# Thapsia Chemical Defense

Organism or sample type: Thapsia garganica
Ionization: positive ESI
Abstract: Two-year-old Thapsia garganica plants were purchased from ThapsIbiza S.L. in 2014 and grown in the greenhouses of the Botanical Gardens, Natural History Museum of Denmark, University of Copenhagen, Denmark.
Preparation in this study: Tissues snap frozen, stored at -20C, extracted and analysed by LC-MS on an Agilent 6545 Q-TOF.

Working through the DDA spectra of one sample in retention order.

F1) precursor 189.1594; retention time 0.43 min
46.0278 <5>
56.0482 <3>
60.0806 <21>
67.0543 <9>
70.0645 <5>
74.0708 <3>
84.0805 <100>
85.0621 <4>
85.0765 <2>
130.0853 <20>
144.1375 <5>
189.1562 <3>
[M+H]+ of Nepsilon,nepsilon,nepsilon-trimethyllysine (C9H20N2O2); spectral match. C[N+](C)(C)CCCCC(N)C(=O)[O-]. Compound class: Carboxylic acids and derivatives.
Peaks: 56.0482: C3H6N+; 60.0806: C3H10N+ protonated trimethylamine; 67.0543: C5H7+; 84.0805: C5H10N+; 130.0853: C6H12NO2+ loss of C3H9N; 144.1375: C8H18NO+ loss of CH3NO

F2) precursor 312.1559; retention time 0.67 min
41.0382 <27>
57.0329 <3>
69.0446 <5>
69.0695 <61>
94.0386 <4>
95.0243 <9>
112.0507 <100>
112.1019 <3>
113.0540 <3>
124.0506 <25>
Ion C14H22N3O5+, likely [M+H]+ of C14H21N3O5; structure open. Likely class: Pyrimidine nucleosides. (p = 0.96).
Peaks: 41.0382: C3H5+; 69.0446: C3H5N2+; 69.0695: C5H9+; 94.0386: C4H4N3+; 95.0243: C4H3N2O+; 112.0507: C4H6N3O+; 124.0506: C5H6N3O+
Ranked candidates for C14H21N3O5 [M+H]+: 14% CC(C)=CCNc1ccn(C2OC(CO)C(O)C2O)c(=O)n1 (in silico); 86% not listed

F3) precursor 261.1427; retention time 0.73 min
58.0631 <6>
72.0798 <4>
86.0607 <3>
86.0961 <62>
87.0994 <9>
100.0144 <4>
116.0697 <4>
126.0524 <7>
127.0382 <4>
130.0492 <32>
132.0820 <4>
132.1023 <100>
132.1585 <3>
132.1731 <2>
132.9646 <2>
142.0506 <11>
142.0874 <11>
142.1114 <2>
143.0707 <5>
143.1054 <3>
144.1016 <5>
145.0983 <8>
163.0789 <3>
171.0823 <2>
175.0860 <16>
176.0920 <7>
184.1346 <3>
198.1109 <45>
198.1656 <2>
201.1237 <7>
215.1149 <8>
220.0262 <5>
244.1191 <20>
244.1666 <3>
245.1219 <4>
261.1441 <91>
Formula C11H20N2O5, ion [M+H]+. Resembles gamma-Glutamylleucine (CC(C)CC(NC(=O)CCC(N)C(=O)O)C(=O)O) but not peak for peak; possibly an isomer.
Peaks: 86.0607: C4H8NO+; 86.0961: C5H12N+; 130.0492: C5H8NO3+; 132.1023: C6H14NO2+; 198.1109: C10H16NO3+ loss of CH5NO2; 261.1441: C11H21N2O5+ precursor

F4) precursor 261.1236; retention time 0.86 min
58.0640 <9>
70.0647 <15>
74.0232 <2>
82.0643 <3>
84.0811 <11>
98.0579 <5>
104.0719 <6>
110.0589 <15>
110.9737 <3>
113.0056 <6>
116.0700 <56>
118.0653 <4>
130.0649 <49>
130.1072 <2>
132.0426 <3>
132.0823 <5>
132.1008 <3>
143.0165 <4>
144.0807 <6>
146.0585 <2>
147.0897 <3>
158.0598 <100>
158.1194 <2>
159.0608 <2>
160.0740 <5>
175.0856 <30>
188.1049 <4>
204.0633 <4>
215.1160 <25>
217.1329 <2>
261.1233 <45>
The ion is C14H17N2O3+. Likely class: Carboxylic acids and derivatives. (p = 0.91).
Peaks: 58.0640: C3H8N+; 70.0647: C4H8N+; 84.0811: C5H10N+; 110.0589: C6H8NO+; 116.0700: C5H10NO2+; 130.0649: C9H8N+; 144.0807: C10H10N+; 158.0598: C10H8NO+; 160.0740: C10H10NO+; 175.0856: C10H11N2O+ loss of C4H6O2; 215.1160: C13H15N2O+ loss of CH2O2; 261.1233: C14H17N2O3+ precursor

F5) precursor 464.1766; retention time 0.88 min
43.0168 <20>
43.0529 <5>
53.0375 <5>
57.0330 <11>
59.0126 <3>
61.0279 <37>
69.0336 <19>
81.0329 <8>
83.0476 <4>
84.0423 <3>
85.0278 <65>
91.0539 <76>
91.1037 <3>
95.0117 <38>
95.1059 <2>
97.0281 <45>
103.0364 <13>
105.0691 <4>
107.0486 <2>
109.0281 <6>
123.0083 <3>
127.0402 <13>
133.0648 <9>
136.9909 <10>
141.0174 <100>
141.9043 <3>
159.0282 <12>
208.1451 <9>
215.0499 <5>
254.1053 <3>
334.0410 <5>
Ion C19H30NO12+, likely [M+NH4]+ of C19H26O12; structure open. (p = 0.97).
Peaks: 43.0168: C2H3O+; 53.0375: C4H5+; 57.0330: C3H5O+; 61.0279: C2H5O2+; 69.0336: C4H5O+; 81.0329: C5H5O+; 85.0278: C4H5O2+; 91.0539: C7H7+; 95.0117: C5H3O2+; 97.0281: C5H5O2+; 109.0281: C6H5O2+; 133.0648: C9H9O+; 141.0174: C6H5O4+; 159.0282: C6H7O5+; 334.0410: C11H12NO11+
